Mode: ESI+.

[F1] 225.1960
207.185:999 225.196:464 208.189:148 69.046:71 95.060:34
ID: C13H25N2O+; most likely C13H24N2O as [M+H]+. No structure assigned. Retention time: 2074 s.
Possible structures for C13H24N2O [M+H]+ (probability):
  1-(1H-imidazol-2-yl)decan-1-ol, CCCCCCCCCC(O)c1ncc[nH]1, p=0.36
  1-(1H-imidazol-2-yl)decan-2-ol, CCCCCCCCC(O)Cc1ncc[nH]1, p=0.12
  CCCCCCCCCC(O)c1cnc[nH]1 (in silico), p=0.04
  something else, p=0.48
Fragment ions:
  225.196 = precursor
  207.185 = C13H23N2+ (H2O lost)
  69.046 = C3H5N2+ (C10H20O lost)

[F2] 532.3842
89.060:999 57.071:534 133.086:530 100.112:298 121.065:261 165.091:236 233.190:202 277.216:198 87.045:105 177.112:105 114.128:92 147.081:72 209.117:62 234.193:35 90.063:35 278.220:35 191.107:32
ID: Composition C28H54NO8+; not identified further. Retention time: 2074 s.
Fragment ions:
  277.216 = C18H29O2+
  233.190 = C16H25O+
  209.117 = C12H17O3+
  165.091 = C10H13O2+
  147.081 = C10H11O+
  121.065 = C8H9O+
  87.045 = C4H7O2+
  57.071 = C4H9+

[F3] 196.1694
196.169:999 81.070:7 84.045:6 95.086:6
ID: Composition C12H22NO+; not identified further. Retention time: 2075 s.
Fragment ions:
  196.169 = precursor
  95.086 = C7H11+ (C5H11NO lost)
  84.045 = C4H6NO+ (C8H16 lost)
  81.070 = C6H9+ (C6H13NO lost)

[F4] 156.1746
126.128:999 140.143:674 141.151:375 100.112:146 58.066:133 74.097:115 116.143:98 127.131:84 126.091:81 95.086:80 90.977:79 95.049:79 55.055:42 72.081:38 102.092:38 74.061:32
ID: Composition C10H22N+; not identified further. Retention time: 2075 s.
Fragment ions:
  140.143 = C9H18N+ (CH4 lost)
  126.128 = C8H16N+ (C2H6 lost)
  116.143 = C7H18N+ (C3H4 lost)
  100.112 = C6H14N+ (C4H8 lost)
  74.097 = C4H12N+ (C6H10 lost)
  58.066 = C3H8N+ (C7H14 lost)
  55.055 = C4H7+ (C6H15N lost)

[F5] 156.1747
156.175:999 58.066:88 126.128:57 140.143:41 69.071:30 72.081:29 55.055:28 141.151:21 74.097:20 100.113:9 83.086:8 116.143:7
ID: Composition C10H22N+; not identified further. Retention time: 2075 s.
Possible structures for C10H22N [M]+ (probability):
  1,1,4,4-tetramethylazepan-1-ium, CC1(C)CCC[N+](C)(C)CC1, p=0.10
  1,1,2,2,3,3-hexamethylpyrrolidin-1-ium, CC1(C)CC[N+](C)(C)C1(C)C, p=0.04
  something else, p=0.86
Fragment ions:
  156.175 = precursor
  140.143 = C9H18N+ (CH4 lost)
  126.128 = C8H16N+ (C2H6 lost)
  116.143 = C7H18N+ (C3H4 lost)
  100.113 = C6H14N+ (C4H8 lost)
  83.086 = C6H11+ (C4H11N lost)
  74.097 = C4H12N+ (C6H10 lost)
  72.081 = C4H10N+ (C6H12 lost)
  69.071 = C5H9+ (C5H13N lost)
  58.066 = C3H8N+ (C7H14 lost)
  55.055 = C4H7+ (C6H15N lost)

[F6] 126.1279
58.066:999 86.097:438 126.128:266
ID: Composition C8H16N+; not identified further. May be an in-source fragment. Retention time: 2076 s.
Fragment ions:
  126.128 = precursor
  86.097 = C5H12N+ (C3H4 lost)
  58.066 = C3H8N+ (C5H8 lost)

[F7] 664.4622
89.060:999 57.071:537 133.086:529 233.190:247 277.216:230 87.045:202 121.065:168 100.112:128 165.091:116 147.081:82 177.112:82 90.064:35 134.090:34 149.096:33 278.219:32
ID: C34H66NO11+; most likely C34H62O11 as [M+NH4]+. No structure assigned. Retention time: 2076 s.
Possible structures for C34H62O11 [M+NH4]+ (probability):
  Oxtoxynol-10, CC(C)(C)CC(C)(C)c1ccc(OCCOCCOCCOCCOCCOCCOCCOCCOCCOCCO)cc1, p=0.48
  CCCCCCCCc1ccc(OCCOCCOCCOCCOCCOCCOCCOCCOCCOCCO)cc1, p=0.10
  something else, p=0.42
Fragment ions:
  277.216 = C18H29O2+
  233.190 = C16H25O+
  177.112 = C8H17O4+
  165.091 = C10H13O2+
  147.081 = C10H11O+
  133.086 = C6H13O3+
  121.065 = C8H9O+
  89.060 = C4H9O2+
  87.045 = C4H7O2+
  57.071 = C4H9+

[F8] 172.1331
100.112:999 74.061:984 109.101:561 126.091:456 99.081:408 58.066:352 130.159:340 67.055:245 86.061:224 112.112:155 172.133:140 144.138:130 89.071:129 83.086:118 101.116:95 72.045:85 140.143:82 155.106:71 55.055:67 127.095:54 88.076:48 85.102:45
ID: Composition C9H18NO2+; not identified further. Retention time: 2078 s.
Fragment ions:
  172.133 = precursor
  155.106 = C9H15O2+ (NH3 lost)
  109.101 = C8H13+ (CH5NO2 lost)
  99.081 = C6H11O+ (C3H7NO lost)
  85.102 = C6H13+ (C3H5NO2 lost)
  83.086 = C6H11+ (C3H7NO2 lost)
  67.055 = C5H7+ (C4H11NO2 lost)
  55.055 = C4H7+ (C5H11NO2 lost)

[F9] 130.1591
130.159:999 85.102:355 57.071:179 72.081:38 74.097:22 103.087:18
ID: Composition C8H20N+; not identified further. Likely class: Organonitrogen compounds. Retention time: 2080 s.
Fragment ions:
  130.159 = precursor
  85.102 = C6H13+ (C2H7N lost)
  74.097 = C4H12N+ (C4H8 lost)
  72.081 = C4H10N+ (C4H10 lost)
  57.071 = C4H9+ (C4H11N lost)

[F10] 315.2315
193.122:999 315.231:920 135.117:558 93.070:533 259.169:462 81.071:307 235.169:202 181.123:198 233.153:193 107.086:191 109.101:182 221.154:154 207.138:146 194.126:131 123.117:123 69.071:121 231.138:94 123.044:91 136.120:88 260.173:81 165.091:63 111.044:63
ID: C21H31O2+; most likely C21H30O2 as [M+H]+. No structure assigned. Retention time: 2081 s.
Possible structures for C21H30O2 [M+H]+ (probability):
  delta9-Tetrahydrocannabinol, CCCCCc1cc(O)c2c(c1)OC(C)(C)C1CCC(C)=CC21, p=0.21
  Cannabidiol, C=C(C)C1CCC(C)=CC1c1c(O)cc(CCCCC)cc1O, p=0.19
  Isotetrahydrocannabinol, C=C(C)C1CCC2(C)CC1c1c(O)cc(CCCCC)cc1O2, p=0.04
  C=C(C)C1CCC=C(C)C1c1c(O)cc(CCCCC)cc1O, p=0.04
  CC=CC1CCC(C)=CC1c1c(O)cc(CCCCC)cc1O, p=0.04
  something else, p=0.48
Fragment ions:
  315.231 = precursor
  259.169 = C17H23O2+ (C4H8 lost)
  235.169 = C15H23O2+ (C6H8 lost)
  233.153 = C15H21O2+ (C6H10 lost)
  231.138 = C15H19O2+ (C6H12 lost)
  221.154 = C14H21O2+ (C7H10 lost)
  207.138 = C13H19O2+ (C8H12 lost)
  193.122 = C12H17O2+ (C9H14 lost)
  181.123 = C11H17O2+ (C10H14 lost)
  165.091 = C10H13O2+ (C11H18 lost)
  135.117 = C10H15+ (C11H16O2 lost)
  123.117 = C9H15+ (C12H16O2 lost)
  123.044 = C7H7O2+ (C14H24 lost)
  111.044 = C6H7O2+
  109.101 = C8H13+
  107.086 = C8H11+
  93.070 = C7H9+
  81.071 = C6H9+
  69.071 = C5H9+

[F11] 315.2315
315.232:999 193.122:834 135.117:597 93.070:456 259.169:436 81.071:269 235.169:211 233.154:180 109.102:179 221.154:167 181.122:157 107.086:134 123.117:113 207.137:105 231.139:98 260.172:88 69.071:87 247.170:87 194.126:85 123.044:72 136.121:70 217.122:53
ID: C21H31O2+; most likely C21H30O2 as [M+H]+. No structure assigned. Retention time: 2081 s.
Possible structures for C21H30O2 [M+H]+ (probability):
  delta9-Tetrahydrocannabinol, CCCCCc1cc(O)c2c(c1)OC(C)(C)C1CCC(C)=CC21, p=0.21
  Cannabidiol, C=C(C)C1CCC(C)=CC1c1c(O)cc(CCCCC)cc1O, p=0.19
  Isotetrahydrocannabinol, C=C(C)C1CCC2(C)CC1c1c(O)cc(CCCCC)cc1O2, p=0.04
  C=C(C)C1CCC=C(C)C1c1c(O)cc(CCCCC)cc1O, p=0.04
  CC=CC1CCC(C)=CC1c1c(O)cc(CCCCC)cc1O, p=0.04
  something else, p=0.48
Fragment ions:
  315.232 = precursor
  259.169 = C17H23O2+ (C4H8 lost)
  247.170 = C16H23O2+ (C5H8 lost)
  235.169 = C15H23O2+ (C6H8 lost)
  233.154 = C15H21O2+ (C6H10 lost)
  231.139 = C15H19O2+ (C6H12 lost)
  221.154 = C14H21O2+ (C7H10 lost)
  217.122 = C14H17O2+ (C7H14 lost)
  207.137 = C13H19O2+ (C8H12 lost)
  193.122 = C12H17O2+ (C9H14 lost)
  181.122 = C11H17O2+ (C10H14 lost)
  135.117 = C10H15+ (C11H16O2 lost)
  123.117 = C9H15+ (C12H16O2 lost)
  123.044 = C7H7O2+ (C14H24 lost)
  109.102 = C8H13+
  107.086 = C8H11+
  93.070 = C7H9+
  81.071 = C6H9+
  69.071 = C5H9+

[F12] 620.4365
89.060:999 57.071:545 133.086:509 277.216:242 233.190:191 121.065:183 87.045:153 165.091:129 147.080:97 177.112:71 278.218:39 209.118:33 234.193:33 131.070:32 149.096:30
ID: C32H62NO10+; most likely C32H58O10 as [M+NH4]+. No structure assigned. Retention time: 2083 s.
Possible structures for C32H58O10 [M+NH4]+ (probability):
  Igepal CA, CC(C)(C)CC(C)(C)c1ccc(OCCOCCOCCOCCOCCOCCOCCOCCOCCO)cc1, p=0.48
  CCCCCCCCc1ccc(OCCOCCOCCOCCOCCOCCOCCOCCOCCO)cc1, p=0.10
  something else, p=0.42
Fragment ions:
  277.216 = C18H29O2+
  233.190 = C16H25O+
  177.112 = C8H17O4+
  165.091 = C10H13O2+
  147.080 = C10H11O+
  133.086 = C6H13O3+
  121.065 = C8H9O+
  89.060 = C4H9O2+
  87.045 = C4H7O2+
  57.071 = C4H9+

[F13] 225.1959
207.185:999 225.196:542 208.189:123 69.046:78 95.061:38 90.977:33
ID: C13H25N2O+; most likely C13H24N2O as [M+H]+. No structure assigned. Retention time: 2083 s.
Possible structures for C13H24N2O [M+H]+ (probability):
  1-(1H-imidazol-2-yl)decan-1-ol, CCCCCCCCCC(O)c1ncc[nH]1, p=0.36
  1-(1H-imidazol-2-yl)decan-2-ol, CCCCCCCCC(O)Cc1ncc[nH]1, p=0.12
  CCCCCCCCCC(O)c1cnc[nH]1 (in silico), p=0.04
  something else, p=0.48
Fragment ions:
  225.196 = precursor
  207.185 = C13H23N2+ (H2O lost)
  69.046 = C3H5N2+ (C10H20O lost)

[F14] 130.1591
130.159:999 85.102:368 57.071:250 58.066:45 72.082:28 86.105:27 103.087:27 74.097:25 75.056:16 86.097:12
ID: Composition C8H20N+; not identified further. Likely class: Organonitrogen compounds. Retention time: 2083 s.
Fragment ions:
  130.159 = precursor
  85.102 = C6H13+ (C2H7N lost)
  74.097 = C4H12N+ (C4H8 lost)
  72.082 = C4H10N+ (C4H10 lost)
  58.066 = C3H8N+ (C5H12 lost)
  57.071 = C4H9+ (C4H11N lost)

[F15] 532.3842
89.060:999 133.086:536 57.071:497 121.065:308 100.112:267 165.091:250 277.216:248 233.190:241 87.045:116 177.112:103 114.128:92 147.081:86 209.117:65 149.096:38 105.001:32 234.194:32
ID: Composition C28H54NO8+; not identified further. Retention time: 2084 s.
Fragment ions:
  277.216 = C18H29O2+
  233.190 = C16H25O+
  209.117 = C12H17O3+
  165.091 = C10H13O2+
  147.081 = C10H11O+
  121.065 = C8H9O+
  87.045 = C4H7O2+
  57.071 = C4H9+

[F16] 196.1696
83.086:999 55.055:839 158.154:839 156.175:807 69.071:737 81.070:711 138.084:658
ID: Composition C12H22NO+; not identified further. Retention time: 2084 s.
Fragment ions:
  158.154 = C9H20NO+ (C3H2 lost)
  83.086 = C6H11+ (C6H11NO lost)
  81.070 = C6H9+ (C6H13NO lost)
  69.071 = C5H9+ (C7H13NO lost)
  55.055 = C4H7+ (C8H15NO lost)

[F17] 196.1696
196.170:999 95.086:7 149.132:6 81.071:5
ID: Composition C12H22NO+; not identified further. Retention time: 2085 s.
Fragment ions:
  196.170 = precursor
  149.132 = C11H17+ (CH5NO lost)
  95.086 = C7H11+ (C5H11NO lost)
  81.071 = C6H9+ (C6H13NO lost)

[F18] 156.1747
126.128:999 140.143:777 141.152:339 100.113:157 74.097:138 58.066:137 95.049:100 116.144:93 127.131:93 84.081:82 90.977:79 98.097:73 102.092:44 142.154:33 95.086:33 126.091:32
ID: Composition C10H22N+; not identified further. Retention time: 2085 s.
Fragment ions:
  140.143 = C9H18N+ (CH4 lost)
  126.128 = C8H16N+ (C2H6 lost)
  116.144 = C7H18N+ (C3H4 lost)
  100.113 = C6H14N+ (C4H8 lost)
  98.097 = C6H12N+ (C4H10 lost)
  84.081 = C5H10N+ (C5H12 lost)
  74.097 = C4H12N+ (C6H10 lost)
  58.066 = C3H8N+ (C7H14 lost)

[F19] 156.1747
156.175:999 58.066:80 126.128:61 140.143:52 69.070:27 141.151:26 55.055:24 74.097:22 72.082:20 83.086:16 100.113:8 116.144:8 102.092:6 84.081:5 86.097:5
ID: Composition C10H22N+; not identified further. Retention time: 2085 s.
Fragment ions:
  156.175 = precursor
  140.143 = C9H18N+ (CH4 lost)
  126.128 = C8H16N+ (C2H6 lost)
  116.144 = C7H18N+ (C3H4 lost)
  100.113 = C6H14N+ (C4H8 lost)
  86.097 = C5H12N+ (C5H10 lost)
  84.081 = C5H10N+ (C5H12 lost)
  83.086 = C6H11+ (C4H11N lost)
  74.097 = C4H12N+ (C6H10 lost)
  72.082 = C4H10N+ (C6H12 lost)
  69.070 = C5H9+ (C5H13N lost)
  58.066 = C3H8N+ (C7H14 lost)
  55.055 = C4H7+ (C6H15N lost)

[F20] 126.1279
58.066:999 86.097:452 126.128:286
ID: Composition C8H16N+; not identified further. May be an in-source fragment. Retention time: 2085 s.
Fragment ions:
  126.128 = precursor
  86.097 = C5H12N+ (C3H4 lost)
  58.066 = C3H8N+ (C5H8 lost)

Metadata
Source given for the study: Water
Sample metadata: material: drinking water passive sampler extract; method: in-house method, reversed-phase LC-HRMS
Tags: Network
